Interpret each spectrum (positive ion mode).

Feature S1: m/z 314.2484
# S [over 30%]
159.068 [C10H9NO+•] 314.249 [C21H32NO+ (precursor)]
# M [5 to 30%]
120.045 [C7H6NO+] 130.065 [C9H8N+] 145.053 [C9H7NO+•] 158.062 160.075 172.075 [C11H10NO+] 173.080
# W [up to 5%]
55.055 [C4H7+] 83.063 92.052 96.091 97.064 [C6H9O+] 105.034 [C7H5O+] 121.102 [C9H13+] 175.066 186.089 197.096 200.106 282.094 296.239 [C21H30N+ (loss of H2O)]
ID: Likely formula C21H31NO ([M+H]+, ion C21H32NO+). Class: Quinolines and derivatives. RT 1037 s.
Possible structures for C21H31NO [M+H]+ (probability): 2-Dodecyl-1H-quinolin-4-one, CCCCCCCCCCCCc1cc(=O)c2ccccc2[nH]1 0.30; CC(C)CCCCCCCCCc1cc(=O)c2ccccc2[nH]1 (in silico) 0.04; 2-dodecan-2-yl-1H-quinolin-4-one, CCCCCCCCCCC(C)c1cc(=O)c2ccccc2[nH]1 0.03; not listed 0.63

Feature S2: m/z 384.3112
# S [over 30%]
74.060 [C3H8NO+] 120.066 [C4H10NO3+]
# M [5 to 30%]
55.055 [C4H7+] 56.050 [C3H6N+] 57.033 [C3H5O+] 67.053 83.084 94.066 [C6H8N+] 97.106 102.055 [C4H8NO2+] 103.057 111.118 [C8H15+] 121.072 121.104 133.083 226.121 366.294
# W [up to 5%]
135.119 145.091 156.952 177.170 265.257
ID: Ion formula C22H42NO4+; adduct and structure open. RT 1094 s.

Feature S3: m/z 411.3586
# S [over 30%]
84.081 [C5H10N+] 129.102 [C6H13N2O+]
# M [5 to 30%]
55.054 [C4H7+] 85.085 130.085 [C6H12NO2+] 131.089 147.113 [C6H15N2O2+] 411.359 [C24H47N2O3+ (precursor)]
# W [up to 5%]
67.055 81.070 171.006
ID: Likely formula C24H46N2O3 ([M+H]+, ion C24H47N2O3+). RT 924 s.

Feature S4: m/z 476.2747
# S [over 30%]
433.233 [C19H39NaO7P+ (loss of C2H5N)]
# M [5 to 30%]
71.083 120.966 313.273 434.235 476.277 [C21H44NNaO7P+ (precursor)]
# W [up to 5%]
57.034 85.102 145.997 [C2H6NNaO3P+] 176.999 178.034 195.003 [C3H9NaO6P+] 203.116 222.974 261.128 337.275 415.221 [C19H37NaO6P+ (loss of C2H7NO)]
ID: C21H44NO7P, [M+Na]+: LPE 16:0 or an isomer (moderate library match). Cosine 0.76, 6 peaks. RT 1001 s.

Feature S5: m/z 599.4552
# S [over 30%]
300.232 [C20H30NO+]
# M [5 to 30%]
159.069 160.069 172.075 [C11H10NO+] 173.081 298.217 [C20H28NO+] 301.236
# W [up to 5%]
164.921 186.092 [C12H12NO+] 301.142 322.212
ID: Ion formula C40H59N2O2+; adduct and structure open. Class: Quinolines and derivatives. RT 1005 s.

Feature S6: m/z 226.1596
# S [over 30%]
106.065 [C7H8N+] 134.096 [C9H12N+ (loss of C7H8)] 226.160 [C16H20N+ (precursor)]
# M [5 to 30%]
69.072 93.056 94.065 [C6H8N+] 118.064 119.073 [C8H9N+•] 135.100 170.097 [C12H12N+ (loss of C4H8)] 176.125 185.037
# W [up to 5%]
57.070 [C4H9+] 64.977 71.069 72.938 83.090 103.055 [C8H7+] 131.090 203.140 207.030 210.128 [C15H16N+ (loss of CH4)]
ID: Ion formula C16H20N+; adduct and structure open. RT 1037 s.

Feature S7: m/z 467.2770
# S [over 30%]
155.010 [C3H8O5P+] 313.275 [C19H37O3+]
# M [5 to 30%]
57.069 [C4H9+] 83.085 [C6H11+] 89.063 95.078 95.086 [C7H11+] 98.985 [H4O4P+] 99.125 109.107 133.086 [C6H13O3+] 137.135 194.079 211.038 230.050 257.244 259.259 300.064 314.279 315.279 337.181 343.726
ID: Ion formula C22H44O8P+; adduct and structure open. RT 1123 s.

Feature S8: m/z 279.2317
# S [over 30%]
67.053 [C5H7+] 69.070 [C5H9+] 79.054 [C6H7+] 81.069 [C6H9+] 93.070 [C7H9+] 95.086 [C7H11+] 107.085 [C8H11+] 109.102 [C8H13+]
# M [5 to 30%]
53.039 [C4H5+] 55.053 57.070 [C4H9+] 91.054 [C7H7+] 97.101 [C7H13+] 119.086 [C9H11+] 121.101 [C9H13+] 123.080 [C8H11O+] 135.081 [C9H11O+] 137.134 145.100 151.113 165.124 244.212
ID: Ion formula C18H31O2+; adduct and structure open. RT 956 s.

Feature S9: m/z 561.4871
# S [over 30%]
81.069 [C6H9+] 95.086 [C7H11+] 561.487 [C36H65O4+ (precursor)]
# M [5 to 30%]
55.054 [C4H7+] 67.054 [C5H7+] 69.069 [C5H9+] 79.054 [C6H7+] 83.085 [C6H11+] 93.070 [C7H9+] 107.086 [C8H11+] 109.100 [C8H13+] 123.117 [C9H15+] 391.355 543.477 [C36H63O3+ (loss of H2O)]
# W [up to 5%]
57.070 [C4H9+] 82.072 179.181 293.246 307.264 [C20H35O2+] 377.343 [C25H45O2+] 405.371 477.391
ID: Ion formula C36H65O4+; adduct and structure open. RT 987 s.
Possible structures for C36H66O5 [M+H-H2O]+ (probability): CCCCCCC(O)CC=CCCCCCCCC(=O)OC(=O)CCCCCCCC=CCC(O)CCCCCC 0.04; CCCCCC=CCC(CCCCCCCCC(=O)O)OC(CC=CCCCCC)CCCCCCCCC(=O)O 0.04; CCCCCCC(CC=CCCCCCCCC(=O)O)OC(CC=CCCCCCCCC(=O)O)CCCCCC 0.04; CCCCCCC(O)CC=CCCCCCCCC(=O)OC(CC=CCCCCCCCC(=O)O)CCCCCC 0.03; not listed 0.85

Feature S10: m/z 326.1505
# S [over 30%]
140.050 [C10H6N+] 167.061 [C11H7N2+] 280.146 [C17H18N3O+ (loss of CH2O2)]
# M [5 to 30%]
168.064 195.056 [C12H7N2O+] 213.066 [C12H9N2O2+] 281.147 326.152 [C18H20N3O3+ (precursor)]
# W [up to 5%]
98.985 113.963 137.011 141.053 185.073 187.075 212.081 [C12H10N3O+] 253.072
ID: Likely formula C18H19N3O3 ([M+H]+, ion C18H20N3O3+). RT 867 s.
Possible structures for C18H19N3O3 [M+H]+ (probability): CC(C)CC(NC(=O)c1cc2c(cn1)[nH]c1ccccc12)C(=O)O 0.05; CCC(C)C(NC(=O)c1cc2c(cn1)[nH]c1ccccc12)C(=O)O 0.05; not listed 0.90

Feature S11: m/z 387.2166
# S [over 30%]
197.080 [C10H13O4+]
# M [5 to 30%]
71.048 91.054 [C7H7+] 93.069 [C7H9+] 95.088 105.071 107.086 [C8H11+] 108.058 115.055 [C9H7+] 119.085 [C9H11+] 136.052 [C8H8O2+•] 145.102 [C11H13+] 154.062 [C8H10O3+•] 181.087 194.057 [C10H10O4+•] 198.083 211.097 [C11H15O4+] 219.104 235.097 [C13H15O4+] 237.115 250.120 [C14H18O4+•] 261.109
ID: Ion formula C23H31O5+; adduct and structure open. RT 984 s.

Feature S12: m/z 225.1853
# S [over 30%]
67.054 [C5H7+] 81.070 [C6H9+] 95.086 [C7H11+] 109.102 [C8H13+]
# M [5 to 30%]
53.038 [C4H5+] 55.054 [C4H7+] 57.070 [C4H9+] 65.038 [C5H5+] 69.070 [C5H9+] 71.048 [C4H7O+] 77.038 [C6H5+] 79.055 [C6H7+] 93.071 [C7H9+] 95.050 [C6H7O+] 97.101 [C7H13+] 110.106 111.116 [C8H15+] 123.117 [C9H15+] 133.102 179.179 [C13H23+ (loss of CH2O2)] 189.164 [C14H21+ (loss of 2 H2O)]
# W [up to 5%]
83.086 [C6H11+]
ID: Ion formula C14H25O2+; adduct and structure open. RT 893 s.

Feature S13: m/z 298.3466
# S [over 30%]
298.348 [C20H44N+ (precursor)]
# M [5 to 30%]
57.069 [C4H9+] 74.096 [C4H12N+]
# W [up to 5%]
46.064 58.066 [C3H8N+] 71.084 72.080 [C4H10N+] 73.084 81.070 83.084 85.101 [C6H13+] 99.081 111.115 113.095 116.051 117.061 119.058 126.140 127.110 135.117 156.081 159.067
ID: Ion formula C20H44N+; adduct and structure open. RT 1047 s.

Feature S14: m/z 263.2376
# S [over 30%]
67.054 [C5H7+] 69.070 [C5H9+] 79.054 [C6H7+] 81.070 [C6H9+] 93.070 [C7H9+] 95.087 109.101 [C8H13+] 121.101 [C9H13+] 123.118 [C9H15+] 245.229
# M [5 to 30%]
83.086 [C6H11+] 91.054 [C7H7+] 111.080 [C7H11O+] 133.101 [C10H13+] 135.118 [C10H15+] 137.132 [C10H17+] 147.117 [C11H15+] 161.132 163.149 [C12H19+] 165.164 [C12H21+ (loss of C6H10O)] 175.148 [C13H19+ (loss of C5H12O)] 263.237 [C18H31O+ (precursor)]
ID: Ion formula C18H31O+; adduct and structure open. RT 987 s.

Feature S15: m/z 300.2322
# S [over 30%]
159.068 [C10H9NO+•] 172.076 [C11H10NO+] 300.233 [C20H30NO+ (precursor)]
# M [5 to 30%]
130.065 [C9H8N+]
# W [up to 5%]
120.045 [C7H6NO+] 145.052 158.060 [C10H8NO+] 160.072 173.081 184.076 185.079 186.091 [C12H12NO+]
ID: Ion formula C20H30NO+; adduct and structure open. RT 1004 s.

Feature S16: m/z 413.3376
# S [over 30%]
70.065 [C4H8N+] 115.087 [C5H11N2O+]
# M [5 to 30%]
116.071 [C5H10NO2+] 133.098 [C5H13N2O2+]
# W [up to 5%]
55.053 81.070 [C6H9+] 95.085 [C7H11+] 116.091 377.318 [C23H41N2O2+ (loss of 2 H2O)] 395.328 [C23H43N2O3+ (loss of H2O)]
ID: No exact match. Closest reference: FA 16:1 amide of ornithine ([M+H]+ 369.3112), shifted by +44.0262 (+C2H4O). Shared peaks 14, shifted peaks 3. Ion C23H45N2O4+, neutral C23H44N2O4. RT 860 s.

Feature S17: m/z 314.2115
# S [over 30%]
158.061 [C10H8NO+] 159.068 [C10H9NO+•] 172.075 [C11H10NO+] 314.212 [C20H28NO2+ (precursor)]
# M [5 to 30%]
55.054 [C4H7+] 57.070 [C4H9+] 92.061 116.049 [C8H6N+] 119.085 [C9H11+] 130.066 [C9H8N+] 132.045 [C8H6NO+] 144.045 [C9H6NO+] 145.052 146.060 [C9H8NO+] 160.072 173.080 174.054 175.061 184.073 188.072 [C11H10NO2+] 196.078 296.200 [C20H26NO+ (loss of H2O)]
ID: Likely formula C20H27NO2 ([M+H]+, ion C20H28NO2+). RT 936 s.
Possible structures for C20H27NO2 [M+H]+ (probability): CCCCCCCCCC=Cc1cc(=O)c2ccccc2n1O (in silico) 0.13; not listed 0.87

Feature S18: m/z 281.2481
# S [over 30%]
57.070 [C4H9+] 69.069 [C5H9+] 95.086 [C7H11+]
# M [5 to 30%]
55.054 [C4H7+] 57.033 [C3H5O+] 67.054 [C5H7+] 70.072 79.054 [C6H7+] 81.070 [C6H9+] 83.086 [C6H11+] 85.064 [C5H9O+] 91.055 [C7H7+] 93.070 [C7H9+] 97.102 [C7H13+] 109.102 [C8H13+] 111.116 [C8H15+] 121.102 [C9H13+] 123.117 [C9H15+] 127.112 [C8H15O+] 155.142 245.226 [C18H29+ (loss of 2 H2O)]
# W [up to 5%]
72.086
ID: Ion formula C18H33O2+; adduct and structure open. RT 1053 s.

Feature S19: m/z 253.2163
# S [over 30%]
55.054 [C4H7+] 67.054 [C5H7+] 69.069 [C5H9+] 79.054 [C6H7+] 81.071 [C6H9+] 83.085 [C6H11+] 95.085 [C7H11+] 97.065 [C6H9O+] 97.101 [C7H13+] 107.086 [C8H11+] 109.102 [C8H13+] 123.117 [C9H15+] 133.101 [C10H13+]
# M [5 to 30%]
91.055 [C7H7+] 93.069 [C7H9+] 105.071 119.085 [C9H11+] 121.101 [C9H13+] 125.095 153.127 [C10H17O+] 161.133 218.201
ID: Ion formula C16H29O2+; adduct and structure open. RT 907 s.

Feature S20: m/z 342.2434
# S [over 30%]
159.068 [C10H9NO+•] 172.076 [C11H10NO+] 342.243 [C22H32NO2+ (precursor)]
# M [5 to 30%]
120.045 [C7H6NO+] 145.052 [C9H7NO+•] 158.060 [C10H8NO+] 160.072 175.063 [C10H9NO2+•] 184.075 186.093 198.091 [C13H12NO+] 200.106 216.102 [C13H14NO2+] 324.233 [C22H30NO+ (loss of H2O)]
# W [up to 5%]
95.088 99.027 130.068 136.108 146.061 [C9H8NO+] 188.074 212.107 [C14H14NO+] 244.130
ID: Likely formula C22H31NO2 ([M+H]+, ion C22H32NO2+). Class: Quinolines and derivatives. RT 1027 s.

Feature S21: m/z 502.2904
# S [over 30%]
459.249 [C21H41NaO7P+ (loss of C2H5N)] 460.252
# M [5 to 30%]
120.966 339.291 [C21H39O3+] 441.240 [C21H39NaO6P+ (loss of C2H7NO)] 502.290 [C23H46NNaO7P+ (precursor)]
# W [up to 5%]
55.054 145.998 164.008 [C2H8NNaO4P+] 195.002 [C3H9NaO6P+] 442.241
ID: Ion formula C23H46NNaO7P+; adduct and structure open. RT 1023 s.

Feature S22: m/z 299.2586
# S [over 30%]
57.070 [C4H9+] 97.102 [C7H13+] 109.102 [C8H13+] 121.102 [C9H13+] 127.112 [C8H15O+]
# M [5 to 30%]
55.054 [C4H7+] 67.054 [C5H7+] 69.069 [C5H9+] 71.085 [C5H11+] 81.070 [C6H9+] 83.085 [C6H11+] 93.070 [C7H9+] 95.086 [C7H11+] 97.065 [C6H9O+] 111.117 [C8H15+] 123.117 [C9H15+] 128.116 135.116 [C10H15+] 147.116 163.148 [C12H19+] 235.244 253.253
ID: Level 3: related to FA 16:1, with +C2H4O (+44.0262 Da). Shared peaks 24, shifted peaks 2. That gives C18H34O3 ([M+H]+). The formula is firmer than the structure. RT 1053 s.

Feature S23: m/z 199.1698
# S [over 30%]
55.055 [C4H7+] 83.085 [C6H11+] 97.064 [C6H9O+] 97.100
# M [5 to 30%]
55.019 [C3H3O+] 57.071 [C4H9+] 59.049 [C3H7O+] 67.054 [C5H7+] 69.069 [C5H9+] 70.074 71.046 71.085 [C5H11+] 72.937 79.055 [C6H7+] 81.069 [C6H9+] 83.047 99.080 [C6H11O+] 107.087 [C8H11+ (loss of C4H12O2)] 121.100 [C9H13+ (loss of C3H10O2)] 125.098 137.061 163.150
ID: Ion formula C12H23O2+; adduct and structure open. RT 951 s.

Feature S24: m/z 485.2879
# S [over 30%]
313.274 [C19H37O3+]
# M [5 to 30%]
55.055 57.033 57.070 69.070 71.085 95.086 98.984 109.102 [C8H13+] 314.279
# W [up to 5%]
85.103 123.117 125.132 155.011 [C3H8O5P+] 239.238 [C16H31O+] 257.246
ID: C22H45O9P, [M+H]+: LPG 16:0 or an isomer (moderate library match). Branching and the place of the chain on the backbone are not determined. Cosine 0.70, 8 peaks. RT 1084 s.

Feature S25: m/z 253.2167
# S [over 30%]
57.070 [C4H9+] 67.054 [C5H7+] 81.071 [C6H9+] 109.100 121.106
# M [5 to 30%]
69.069 [C5H9+] 82.073 83.087 85.063 91.055 [C7H7+] 93.070 [C7H9+] 110.105 111.116 119.089 123.117 [C9H15+] 127.113 147.081 157.063 164.977 177.128 192.957 237.099
ID: Ion formula C16H29O2+; adduct and structure open. RT 974 s.

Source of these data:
Sample origin: Pseudomonas aeruginosa
Instrument: timsTOF Pro
Sample metadata: strain: isolate F2059; time: grown to OD600 about 2; material: bacterial cell pellet; method: reversed-phase C18 LC-MS, ESI positive, timsTOF Pro; extract: methanol; medium: LB medium
Title: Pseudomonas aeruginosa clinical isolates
